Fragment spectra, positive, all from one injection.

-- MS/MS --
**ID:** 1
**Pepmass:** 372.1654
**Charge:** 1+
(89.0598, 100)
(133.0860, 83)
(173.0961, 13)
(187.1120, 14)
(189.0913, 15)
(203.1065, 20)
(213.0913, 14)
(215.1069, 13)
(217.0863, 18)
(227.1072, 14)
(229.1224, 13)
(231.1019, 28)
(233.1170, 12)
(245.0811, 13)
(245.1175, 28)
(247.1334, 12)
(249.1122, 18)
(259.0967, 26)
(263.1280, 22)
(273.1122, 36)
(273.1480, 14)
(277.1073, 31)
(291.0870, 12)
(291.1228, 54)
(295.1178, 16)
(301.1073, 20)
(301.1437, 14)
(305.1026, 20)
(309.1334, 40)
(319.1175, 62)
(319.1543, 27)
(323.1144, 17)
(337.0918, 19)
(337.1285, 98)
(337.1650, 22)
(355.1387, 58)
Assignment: C17H26NO8+; most likely C17H22O8 as [M+NH4]+. No structure assigned. (p = 0.99). It comes off at 4.1 min.
Fragment ions: 89.0598 = C4H9O2+; 133.0860 = C6H13O3+; 173.0961 = C12H13O+; 187.1120 = C13H15O+; 189.0913 = C12H13O2+; 203.1065 = C13H15O2+; 213.0913 = C14H13O2+; 215.1069 = C14H15O2+; 227.1072 = C15H15O2+; 229.1224 = C15H17O2+; 231.1019 = C14H15O3+; 233.1170 = C14H17O3+; 245.0811 = C14H13O4+; 245.1175 = C15H17O3+; 247.1334 = C15H19O3+; 249.1122 = C14H17O4+; 259.0967 = C15H15O4+; 263.1280 = C15H19O4+; 273.1122 = C16H17O4+; 277.1073 = C15H17O5+; 291.0870 = C15H15O6+; 291.1228 = C16H19O5+; 295.1178 = C15H19O6+; 301.1073 = C17H17O5+; 305.1026 = C16H17O6+; 309.1334 = C16H21O6+; 319.1175 = C17H19O6+; 337.1285 = C17H21O7+; 355.1387 = C17H23O8+

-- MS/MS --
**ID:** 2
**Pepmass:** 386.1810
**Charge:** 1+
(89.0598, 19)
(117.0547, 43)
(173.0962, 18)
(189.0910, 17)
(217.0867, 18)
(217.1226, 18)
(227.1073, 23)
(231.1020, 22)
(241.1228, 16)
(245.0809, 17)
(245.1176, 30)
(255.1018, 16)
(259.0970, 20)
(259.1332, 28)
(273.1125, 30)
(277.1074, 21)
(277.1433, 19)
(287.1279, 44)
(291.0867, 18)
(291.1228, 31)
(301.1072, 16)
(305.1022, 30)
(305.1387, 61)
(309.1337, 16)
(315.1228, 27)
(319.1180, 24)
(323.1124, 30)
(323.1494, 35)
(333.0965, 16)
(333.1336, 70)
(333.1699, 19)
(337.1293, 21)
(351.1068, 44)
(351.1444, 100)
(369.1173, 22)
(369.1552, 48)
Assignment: C18H28NO8+; most likely C18H24O8 as [M+NH4]+. No structure assigned. (p = 0.98). It comes off at 4.5 min.
Fragment ions: 89.0598 = C4H9O2+; 117.0547 = C5H9O3+; 173.0962 = C12H13O+; 189.0910 = C12H13O2+; 217.1226 = C14H17O2+; 227.1073 = C15H15O2+; 241.1228 = C16H17O2+; 245.1176 = C15H17O3+; 255.1018 = C16H15O3+; 259.0970 = C15H15O4+; 259.1332 = C16H19O3+; 273.1125 = C16H17O4+; 277.1074 = C15H17O5+; 277.1433 = C16H21O4+; 287.1279 = C17H19O4+; 291.0867 = C15H15O6+; 291.1228 = C16H19O5+; 301.1072 = C17H17O5+; 305.1022 = C16H17O6+; 305.1387 = C17H21O5+; 309.1337 = C16H21O6+; 315.1228 = C18H19O5+; 319.1180 = C17H19O6+; 323.1124 = C16H19O7+; 323.1494 = C17H23O6+; 333.1336 = C18H21O6+; 337.1293 = C17H21O7+; 351.1444 = C18H23O7+; 369.1552 = C18H25O8+

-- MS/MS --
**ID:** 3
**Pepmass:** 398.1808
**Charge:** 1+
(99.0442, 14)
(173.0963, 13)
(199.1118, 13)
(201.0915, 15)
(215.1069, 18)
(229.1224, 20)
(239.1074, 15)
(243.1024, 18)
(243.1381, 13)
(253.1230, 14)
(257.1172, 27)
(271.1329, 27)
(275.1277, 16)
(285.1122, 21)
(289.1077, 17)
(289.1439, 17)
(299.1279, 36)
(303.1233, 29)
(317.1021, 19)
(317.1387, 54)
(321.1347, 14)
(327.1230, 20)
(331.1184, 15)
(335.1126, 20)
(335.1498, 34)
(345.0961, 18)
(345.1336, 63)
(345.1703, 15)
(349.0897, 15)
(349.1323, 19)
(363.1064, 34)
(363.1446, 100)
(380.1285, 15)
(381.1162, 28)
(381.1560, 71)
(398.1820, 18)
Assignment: C19H28NO8+; most likely C19H24O8 as [M+NH4]+. No structure assigned. (p = 0.97). It comes off at 4.4 min.
Fragment ions: 99.0442 = C5H7O2+; 173.0963 = C12H13O+; 199.1118 = C14H15O+; 201.0915 = C13H13O2+; 215.1069 = C14H15O2+; 229.1224 = C15H17O2+; 239.1074 = C16H15O2+; 243.1381 = C16H19O2+; 253.1230 = C17H17O2+; 257.1172 = C16H17O3+; 271.1329 = C17H19O3+; 275.1277 = C16H19O4+; 285.1122 = C17H17O4+; 289.1077 = C16H17O5+; 289.1439 = C17H21O4+; 299.1279 = C18H19O4+; 303.1233 = C17H19O5+; 317.1021 = C17H17O6+; 317.1387 = C18H21O5+; 327.1230 = C19H19O5+; 331.1184 = C18H19O6+; 335.1126 = C17H19O7+; 335.1498 = C18H23O6+; 345.1336 = C19H21O6+; 363.1446 = C19H23O7+; 398.1820 = C19H28NO8+ precursor

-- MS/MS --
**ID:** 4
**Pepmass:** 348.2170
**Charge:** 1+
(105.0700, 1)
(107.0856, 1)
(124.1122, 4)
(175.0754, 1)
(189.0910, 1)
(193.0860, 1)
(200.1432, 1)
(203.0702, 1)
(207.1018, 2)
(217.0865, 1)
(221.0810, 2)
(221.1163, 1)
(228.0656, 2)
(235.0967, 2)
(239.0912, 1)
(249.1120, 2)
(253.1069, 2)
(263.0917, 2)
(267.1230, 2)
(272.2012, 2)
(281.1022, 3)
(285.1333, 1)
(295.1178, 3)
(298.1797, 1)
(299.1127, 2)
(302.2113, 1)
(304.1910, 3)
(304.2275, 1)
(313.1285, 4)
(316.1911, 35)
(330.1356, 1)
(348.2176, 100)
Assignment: Ion formula probably C20H30NO4+. (p = 0.66). It comes off at 4.5 min.
Fragment ions: 124.1122 = C8H14N+; 193.0860 = C11H13O3+; 207.1018 = C12H15O3+; 221.0810 = C12H13O4+; 235.0967 = C13H15O4+; 249.1120 = C14H17O4+; 272.2012 = C18H26NO+; 302.2113 = C19H28NO2+; 304.1910 = C18H26NO3+; 316.1911 = C19H26NO3+; 348.2176 = C20H30NO4+ precursor

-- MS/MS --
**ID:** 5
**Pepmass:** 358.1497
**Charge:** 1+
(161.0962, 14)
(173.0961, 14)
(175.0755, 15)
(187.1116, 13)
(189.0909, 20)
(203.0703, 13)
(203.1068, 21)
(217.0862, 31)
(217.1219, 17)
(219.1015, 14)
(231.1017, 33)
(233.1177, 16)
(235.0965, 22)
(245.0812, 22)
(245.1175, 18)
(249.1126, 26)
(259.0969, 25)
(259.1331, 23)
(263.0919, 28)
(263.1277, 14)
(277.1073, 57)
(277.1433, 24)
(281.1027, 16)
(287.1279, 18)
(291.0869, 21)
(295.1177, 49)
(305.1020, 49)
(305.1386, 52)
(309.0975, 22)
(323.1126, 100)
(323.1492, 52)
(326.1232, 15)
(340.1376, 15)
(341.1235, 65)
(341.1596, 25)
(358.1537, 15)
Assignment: Ion formula C16H24NO8+; adduct and structure open. (p = 1.00). It comes off at 4.1 min.
Fragment ions: 161.0962 = C11H13O+; 173.0961 = C12H13O+; 175.0755 = C11H11O2+; 187.1116 = C13H15O+; 189.0909 = C12H13O2+; 203.1068 = C13H15O2+; 217.0862 = C13H13O3+; 217.1219 = C14H17O2+; 219.1015 = C13H15O3+; 231.1017 = C14H15O3+; 233.1177 = C14H17O3+; 235.0965 = C13H15O4+; 245.0812 = C14H13O4+; 245.1175 = C15H17O3+; 249.1126 = C14H17O4+; 259.0969 = C15H15O4+; 263.0919 = C14H15O5+; 263.1277 = C15H19O4+; 277.1073 = C15H17O5+; 281.1027 = C14H17O6+; 291.0869 = C15H15O6+; 295.1177 = C15H19O6+; 305.1020 = C16H17O6+; 309.0975 = C15H17O7+; 323.1126 = C16H19O7+; 326.1232 = C15H20NO7+; 341.1235 = C16H21O8+; 358.1537 = C16H24NO8+ precursor

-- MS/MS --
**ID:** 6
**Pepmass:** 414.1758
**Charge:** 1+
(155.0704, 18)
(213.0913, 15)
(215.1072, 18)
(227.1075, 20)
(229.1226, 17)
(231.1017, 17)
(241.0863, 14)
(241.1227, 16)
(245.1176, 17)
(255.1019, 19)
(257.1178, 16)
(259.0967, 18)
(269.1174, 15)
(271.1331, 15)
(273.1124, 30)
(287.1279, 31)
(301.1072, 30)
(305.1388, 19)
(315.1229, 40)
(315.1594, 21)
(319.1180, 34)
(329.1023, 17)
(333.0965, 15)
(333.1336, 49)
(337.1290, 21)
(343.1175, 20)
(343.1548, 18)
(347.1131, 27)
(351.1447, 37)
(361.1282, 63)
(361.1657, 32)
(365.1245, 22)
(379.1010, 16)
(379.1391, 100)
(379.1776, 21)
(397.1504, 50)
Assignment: C19H28NO9+; most likely C19H24O9 as [M+NH4]+. No structure assigned. (p = 0.99). It comes off at 4.5 min.
Fragment ions: 155.0704 = C8H11O3+; 213.0913 = C14H13O2+; 215.1072 = C14H15O2+; 227.1075 = C15H15O2+; 229.1226 = C15H17O2+; 231.1017 = C14H15O3+; 241.1227 = C16H17O2+; 245.1176 = C15H17O3+; 255.1019 = C16H15O3+; 257.1178 = C16H17O3+; 269.1174 = C17H17O3+; 271.1331 = C17H19O3+; 273.1124 = C16H17O4+; 287.1279 = C17H19O4+; 301.1072 = C17H17O5+; 305.1388 = C17H21O5+; 315.1229 = C18H19O5+; 319.1180 = C17H19O6+; 329.1023 = C18H17O6+; 333.0965 = C17H17O7+; 333.1336 = C18H21O6+; 337.1290 = C17H21O7+; 343.1175 = C19H19O6+; 347.1131 = C18H19O7+; 351.1447 = C18H23O7+; 361.1282 = C19H21O7+; 365.1245 = C18H21O8+; 379.1391 = C19H23O8+; 397.1504 = C19H25O9+

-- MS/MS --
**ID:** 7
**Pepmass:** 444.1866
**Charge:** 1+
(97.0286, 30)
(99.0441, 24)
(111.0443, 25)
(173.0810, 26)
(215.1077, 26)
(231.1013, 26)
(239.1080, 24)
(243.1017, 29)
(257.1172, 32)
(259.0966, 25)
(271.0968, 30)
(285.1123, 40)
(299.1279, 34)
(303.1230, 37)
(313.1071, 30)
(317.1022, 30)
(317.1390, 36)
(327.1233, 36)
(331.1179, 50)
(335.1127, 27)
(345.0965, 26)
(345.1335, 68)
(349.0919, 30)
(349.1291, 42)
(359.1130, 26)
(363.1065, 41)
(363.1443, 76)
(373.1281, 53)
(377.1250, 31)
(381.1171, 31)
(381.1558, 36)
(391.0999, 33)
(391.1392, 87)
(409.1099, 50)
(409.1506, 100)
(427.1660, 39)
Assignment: C20H30NO10+; most likely C20H26O10 as [M+NH4]+. No structure assigned. (p = 0.97). It comes off at 4.0 min.
Fragment ions: 97.0286 = C5H5O2+; 99.0441 = C5H7O2+; 111.0443 = C6H7O2+; 173.0810 = C8H13O4+; 215.1077 = C14H15O2+; 231.1013 = C14H15O3+; 243.1017 = C15H15O3+; 285.1123 = C17H17O4+; 299.1279 = C18H19O4+; 303.1230 = C17H19O5+; 313.1071 = C18H17O5+; 317.1022 = C17H17O6+; 317.1390 = C18H21O5+; 327.1233 = C19H19O5+; 331.1179 = C18H19O6+; 335.1127 = C17H19O7+; 345.0965 = C18H17O7+; 345.1335 = C19H21O6+; 349.0919 = C17H17O8+; 349.1291 = C18H21O7+; 359.1130 = C19H19O7+; 363.1443 = C19H23O7+; 373.1281 = C20H21O7+; 381.1558 = C19H25O8+; 391.1392 = C20H23O8+; 409.1506 = C20H25O9+

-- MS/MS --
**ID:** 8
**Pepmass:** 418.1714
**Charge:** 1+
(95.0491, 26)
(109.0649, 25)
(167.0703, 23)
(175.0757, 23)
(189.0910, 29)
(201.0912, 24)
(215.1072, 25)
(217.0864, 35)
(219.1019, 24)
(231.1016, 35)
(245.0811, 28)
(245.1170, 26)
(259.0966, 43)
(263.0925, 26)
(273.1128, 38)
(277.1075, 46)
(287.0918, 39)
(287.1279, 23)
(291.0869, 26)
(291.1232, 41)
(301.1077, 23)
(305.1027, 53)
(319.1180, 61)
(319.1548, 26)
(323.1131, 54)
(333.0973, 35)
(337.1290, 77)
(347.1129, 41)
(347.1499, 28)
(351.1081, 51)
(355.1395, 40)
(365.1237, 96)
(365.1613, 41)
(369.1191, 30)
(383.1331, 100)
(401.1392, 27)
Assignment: C18H28NO10+; most likely C18H24O10 as [M+NH4]+. No structure assigned. (p = 0.94). It comes off at 4.1 min.
Fragment ions: 95.0491 = C6H7O+; 109.0649 = C7H9O+; 167.0703 = C9H11O3+; 175.0757 = C11H11O2+; 189.0910 = C12H13O2+; 201.0912 = C13H13O2+; 215.1072 = C14H15O2+; 217.0864 = C13H13O3+; 219.1019 = C13H15O3+; 245.1170 = C15H17O3+; 259.0966 = C15H15O4+; 273.1128 = C16H17O4+; 277.1075 = C15H17O5+; 287.0918 = C16H15O5+; 287.1279 = C17H19O4+; 291.0869 = C15H15O6+; 291.1232 = C16H19O5+; 301.1077 = C17H17O5+; 305.1027 = C16H17O6+; 319.1180 = C17H19O6+; 323.1131 = C16H19O7+; 333.0973 = C17H17O7+; 337.1290 = C17H21O7+; 347.1129 = C18H19O7+; 351.1081 = C17H19O8+; 355.1395 = C17H23O8+; 365.1237 = C18H21O8+; 369.1191 = C17H21O9+; 383.1331 = C18H23O9+

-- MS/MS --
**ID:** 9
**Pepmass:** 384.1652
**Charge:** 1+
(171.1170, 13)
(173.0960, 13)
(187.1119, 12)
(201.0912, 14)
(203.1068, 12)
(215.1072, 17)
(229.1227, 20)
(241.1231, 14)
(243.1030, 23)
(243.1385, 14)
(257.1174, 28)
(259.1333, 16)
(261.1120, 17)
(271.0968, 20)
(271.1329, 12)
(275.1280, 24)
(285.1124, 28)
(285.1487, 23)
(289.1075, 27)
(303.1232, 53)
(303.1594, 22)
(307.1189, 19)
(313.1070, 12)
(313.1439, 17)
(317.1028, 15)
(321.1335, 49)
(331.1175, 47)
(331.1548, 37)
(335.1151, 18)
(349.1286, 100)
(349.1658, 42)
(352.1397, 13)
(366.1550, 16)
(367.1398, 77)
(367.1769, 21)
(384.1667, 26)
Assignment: Ion formula C18H26NO8+; adduct and structure open. (p = 1.00). It comes off at 4.5 min.
Fragment ions: 171.1170 = C13H15+; 173.0960 = C12H13O+; 187.1119 = C13H15O+; 201.0912 = C13H13O2+; 203.1068 = C13H15O2+; 215.1072 = C14H15O2+; 229.1227 = C15H17O2+; 241.1231 = C16H17O2+; 243.1385 = C16H19O2+; 257.1174 = C16H17O3+; 259.1333 = C16H19O3+; 261.1120 = C15H17O4+; 271.0968 = C16H15O4+; 271.1329 = C17H19O3+; 275.1280 = C16H19O4+; 285.1124 = C17H17O4+; 289.1075 = C16H17O5+; 303.1232 = C17H19O5+; 307.1189 = C16H19O6+; 313.1070 = C18H17O5+; 317.1028 = C17H17O6+; 321.1335 = C17H21O6+; 331.1175 = C18H19O6+; 349.1286 = C18H21O7+; 352.1397 = C17H22NO7+; 366.1550 = C18H24NO7+; 367.1398 = C18H23O8+; 384.1667 = C18H26NO8+ precursor

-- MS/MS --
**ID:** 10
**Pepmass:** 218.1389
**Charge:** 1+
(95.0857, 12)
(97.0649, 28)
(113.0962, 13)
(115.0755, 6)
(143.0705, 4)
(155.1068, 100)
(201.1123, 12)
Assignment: Ion formula C10H20NO4+; adduct and structure open. (p = 1.00). It comes off at 4.3 min.
Fragment ions: 95.0857 = C7H11+; 97.0649 = C6H9O+; 113.0962 = C7H13O+; 115.0755 = C6H11O2+; 143.0705 = C7H11O3+; 155.1068 = C9H15O2+; 201.1123 = C10H17O4+

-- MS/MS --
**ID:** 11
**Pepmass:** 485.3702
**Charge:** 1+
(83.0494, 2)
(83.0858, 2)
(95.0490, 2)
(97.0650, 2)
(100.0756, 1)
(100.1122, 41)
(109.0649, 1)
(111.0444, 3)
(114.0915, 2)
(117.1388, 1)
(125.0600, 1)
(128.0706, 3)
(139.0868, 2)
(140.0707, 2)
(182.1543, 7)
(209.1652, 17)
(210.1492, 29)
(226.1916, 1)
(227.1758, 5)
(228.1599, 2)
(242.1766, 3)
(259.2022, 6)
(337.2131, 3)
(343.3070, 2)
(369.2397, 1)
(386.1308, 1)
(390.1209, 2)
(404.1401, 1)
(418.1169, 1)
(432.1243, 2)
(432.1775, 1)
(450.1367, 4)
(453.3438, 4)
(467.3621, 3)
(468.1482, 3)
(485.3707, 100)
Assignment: C25H49N4O5+; most likely C25H48N4O5 as [M+H]+. No structure assigned. (p = 0.97). It comes off at 4.3 min.
Fragment ions: 83.0858 = C6H11+; 95.0490 = C6H7O+; 100.1122 = C6H14N+; 111.0444 = C6H7O2+; 114.0915 = C6H12NO+; 128.0706 = C6H10NO2+; 139.0868 = C7H11N2O+; 140.0707 = C7H10NO2+; 182.1543 = C11H20NO+; 209.1652 = C12H21N2O+; 210.1492 = C12H20NO2+; 227.1758 = C12H23N2O2+; 228.1599 = C12H22NO3+; 259.2022 = C13H27N2O3+; 343.3070 = C18H39N4O2+; 453.3438 = C24H45N4O4+; 485.3707 = C25H49N4O5+ precursor

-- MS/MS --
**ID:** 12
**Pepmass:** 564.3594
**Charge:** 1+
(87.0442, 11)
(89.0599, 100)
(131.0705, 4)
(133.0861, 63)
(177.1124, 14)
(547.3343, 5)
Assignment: dodecaethylene glycol, C24H50O13, [M+NH4]+, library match (level 2). SMILES OCCOCCOCCOCCOCCOCCOCCOCCOCCOCCOCCOCCO. It comes off at 4.2 min.
Fragment ions: 87.0442 = C4H7O2+; 89.0599 = C4H9O2+ (piece *CCOCCO); 131.0705 = C6H11O3+; 133.0861 = C6H13O3+ (piece *CCOCCOCCO); 177.1124 = C8H17O4+ (piece *CCOCCOCCOCCO); 547.3343 = C24H51O13+

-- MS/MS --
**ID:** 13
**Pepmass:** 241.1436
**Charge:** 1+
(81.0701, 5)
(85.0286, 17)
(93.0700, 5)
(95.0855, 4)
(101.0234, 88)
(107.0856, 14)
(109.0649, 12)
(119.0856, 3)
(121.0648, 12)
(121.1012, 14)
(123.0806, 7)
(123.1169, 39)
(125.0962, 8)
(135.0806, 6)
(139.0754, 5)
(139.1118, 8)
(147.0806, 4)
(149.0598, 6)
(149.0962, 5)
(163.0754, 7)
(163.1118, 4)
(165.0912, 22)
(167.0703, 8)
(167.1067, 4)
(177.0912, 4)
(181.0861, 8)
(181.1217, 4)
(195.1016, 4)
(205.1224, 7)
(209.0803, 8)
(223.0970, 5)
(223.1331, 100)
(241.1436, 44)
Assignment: C13H21O4+; most likely C13H20O4 as [M+H]+. No structure assigned. (p = 0.95). It comes off at 4.3 min.
Fragment ions: 81.0701 = C6H9+; 85.0286 = C4H5O2+; 93.0700 = C7H9+; 95.0855 = C7H11+; 101.0234 = C4H5O3+; 107.0856 = C8H11+; 109.0649 = C7H9O+; 121.0648 = C8H9O+; 121.1012 = C9H13+; 123.0806 = C8H11O+; 123.1169 = C9H15+; 125.0962 = C8H13O+; 135.0806 = C9H11O+; 139.0754 = C8H11O2+; 139.1118 = C9H15O+; 147.0806 = C10H11O+; 149.0962 = C10H13O+; 163.0754 = C10H11O2+; 165.0912 = C10H13O2+; 167.0703 = C9H11O3+; 167.1067 = C10H15O2+; 181.0861 = C10H13O3+; 181.1217 = C11H17O2+; 195.1016 = C11H15O3+; 205.1224 = C13H17O2+; 223.1331 = C13H19O3+; 241.1436 = C13H21O4+ precursor

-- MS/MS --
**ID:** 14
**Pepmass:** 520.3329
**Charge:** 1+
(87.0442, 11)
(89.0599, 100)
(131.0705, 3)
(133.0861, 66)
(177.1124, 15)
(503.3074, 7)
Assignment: [M+NH4]+ of undecaethylene glycol (C22H46O12); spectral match. OCCOCCOCCOCCOCCOCCOCCOCCOCCOCCOCCO. It comes off at 4.1 min.
Fragment ions: 87.0442 = C4H7O2+; 89.0599 = C4H9O2+ (piece *CCOCCO); 131.0705 = C6H11O3+; 133.0861 = C6H13O3+ (piece *CCOCCOCCO); 177.1124 = C8H17O4+ (piece *CCOCCOCCOCCO); 503.3074 = C22H47O12+

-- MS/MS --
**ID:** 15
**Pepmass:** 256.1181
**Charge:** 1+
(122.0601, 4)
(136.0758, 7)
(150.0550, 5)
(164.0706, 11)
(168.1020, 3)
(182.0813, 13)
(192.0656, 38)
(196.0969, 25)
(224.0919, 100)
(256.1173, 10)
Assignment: C12H18NO5+; most likely C12H17NO5 as [M+H]+. No structure assigned. (p = 0.94). It comes off at 4.5 min.
Fragment ions: 136.0758 = C8H10NO+; 150.0550 = C8H8NO2+; 164.0706 = C9H10NO2+; 182.0813 = C9H12NO3+; 192.0656 = C10H10NO3+; 196.0969 = C10H14NO3+; 224.0919 = C11H14NO4+; 256.1173 = C12H18NO5+ precursor
Possible structures for C12H17NO5 [M+H]+ (probability): 8% COC(=O)CCC1(C)C=C(CC(=O)OC)NC1=O; 6% COC(=O)C=C1CNC(=O)C1(C)CCC(=O)OC; 4% COC(=O)CCC1C(=O)NC2(C)OC(=O)CC12C; 82% other

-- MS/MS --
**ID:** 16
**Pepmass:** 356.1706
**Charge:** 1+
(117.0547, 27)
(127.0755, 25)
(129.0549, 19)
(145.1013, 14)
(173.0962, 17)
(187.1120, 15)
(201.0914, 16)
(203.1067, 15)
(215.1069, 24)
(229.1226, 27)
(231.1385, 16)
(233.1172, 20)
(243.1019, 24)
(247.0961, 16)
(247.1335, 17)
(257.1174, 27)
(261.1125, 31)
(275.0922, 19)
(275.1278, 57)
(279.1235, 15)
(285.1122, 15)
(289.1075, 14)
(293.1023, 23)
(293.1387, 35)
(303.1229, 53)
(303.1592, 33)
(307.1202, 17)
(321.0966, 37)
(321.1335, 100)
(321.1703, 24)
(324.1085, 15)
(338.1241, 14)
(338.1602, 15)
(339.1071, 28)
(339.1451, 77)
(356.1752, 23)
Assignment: Ion formula C17H26NO7+; adduct and structure open. (p = 1.00). It comes off at 4.4 min.
Fragment ions: 117.0547 = C5H9O3+; 127.0755 = C7H11O2+; 129.0549 = C6H9O3+; 145.1013 = C11H13+; 173.0962 = C12H13O+; 187.1120 = C13H15O+; 203.1067 = C13H15O2+; 215.1069 = C14H15O2+; 229.1226 = C15H17O2+; 231.1385 = C15H19O2+; 233.1172 = C14H17O3+; 243.1019 = C15H15O3+; 247.0961 = C14H15O4+; 247.1335 = C15H19O3+; 257.1174 = C16H17O3+; 261.1125 = C15H17O4+; 275.0922 = C15H15O5+; 275.1278 = C16H19O4+; 279.1235 = C15H19O5+; 285.1122 = C17H17O4+; 289.1075 = C16H17O5+; 293.1023 = C15H17O6+; 293.1387 = C16H21O5+; 303.1229 = C17H19O5+; 321.1335 = C17H21O6+; 338.1602 = C17H24NO6+; 339.1451 = C17H23O7+

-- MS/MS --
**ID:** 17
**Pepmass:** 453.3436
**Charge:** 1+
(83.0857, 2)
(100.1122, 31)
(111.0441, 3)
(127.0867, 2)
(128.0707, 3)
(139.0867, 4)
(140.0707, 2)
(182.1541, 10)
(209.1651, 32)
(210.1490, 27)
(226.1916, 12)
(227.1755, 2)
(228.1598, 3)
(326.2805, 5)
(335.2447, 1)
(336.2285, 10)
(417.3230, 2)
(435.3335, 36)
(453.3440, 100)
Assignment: Ion formula C24H45N4O4+; adduct and structure open. (p = 1.00). It comes off at 4.5 min.
Fragment ions: 83.0857 = C6H11+; 100.1122 = C6H14N+; 111.0441 = C6H7O2+; 127.0867 = C6H11N2O+; 128.0707 = C6H10NO2+; 139.0867 = C7H11N2O+; 140.0707 = C7H10NO2+; 182.1541 = C11H20NO+; 209.1651 = C12H21N2O+; 210.1490 = C12H20NO2+; 226.1916 = C12H24N3O+; 227.1755 = C12H23N2O2+; 228.1598 = C12H22NO3+; 326.2805 = C18H36N3O2+; 336.2285 = C18H30N3O3+; 417.3230 = C24H41N4O2+; 435.3335 = C24H43N4O3+; 453.3440 = C24H45N4O4+ precursor

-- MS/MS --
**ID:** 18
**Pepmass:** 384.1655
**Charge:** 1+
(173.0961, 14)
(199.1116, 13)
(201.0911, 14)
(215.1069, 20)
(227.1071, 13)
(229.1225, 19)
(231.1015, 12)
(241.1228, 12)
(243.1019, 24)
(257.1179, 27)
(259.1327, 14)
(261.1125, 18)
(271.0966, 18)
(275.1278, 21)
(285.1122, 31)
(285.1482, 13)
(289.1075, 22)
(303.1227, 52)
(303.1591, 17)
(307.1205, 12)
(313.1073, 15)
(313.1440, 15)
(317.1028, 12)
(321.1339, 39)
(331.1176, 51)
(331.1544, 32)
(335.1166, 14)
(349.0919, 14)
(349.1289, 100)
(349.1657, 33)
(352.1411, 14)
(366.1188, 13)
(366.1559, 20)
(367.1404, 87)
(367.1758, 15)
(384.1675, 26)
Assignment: Ion formula C18H26NO8+; adduct and structure open. (p = 1.00). It comes off at 4.1 min.
Fragment ions: 173.0961 = C12H13O+; 199.1116 = C14H15O+; 201.0911 = C13H13O2+; 215.1069 = C14H15O2+; 227.1071 = C15H15O2+; 229.1225 = C15H17O2+; 231.1015 = C14H15O3+; 241.1228 = C16H17O2+; 243.1019 = C15H15O3+; 257.1179 = C16H17O3+; 259.1327 = C16H19O3+; 261.1125 = C15H17O4+; 271.0966 = C16H15O4+; 275.1278 = C16H19O4+; 285.1122 = C17H17O4+; 289.1075 = C16H17O5+; 303.1227 = C17H19O5+; 313.1073 = C18H17O5+; 317.1028 = C17H17O6+; 321.1339 = C17H21O6+; 331.1176 = C18H19O6+; 349.1289 = C18H21O7+; 366.1559 = C18H24NO7+; 384.1675 = C18H26NO8+ precursor

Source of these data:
Source given for the study: Ocean Environmental Samples
MS platform: Q Exactive
Sample: method: Q Exactive
Study: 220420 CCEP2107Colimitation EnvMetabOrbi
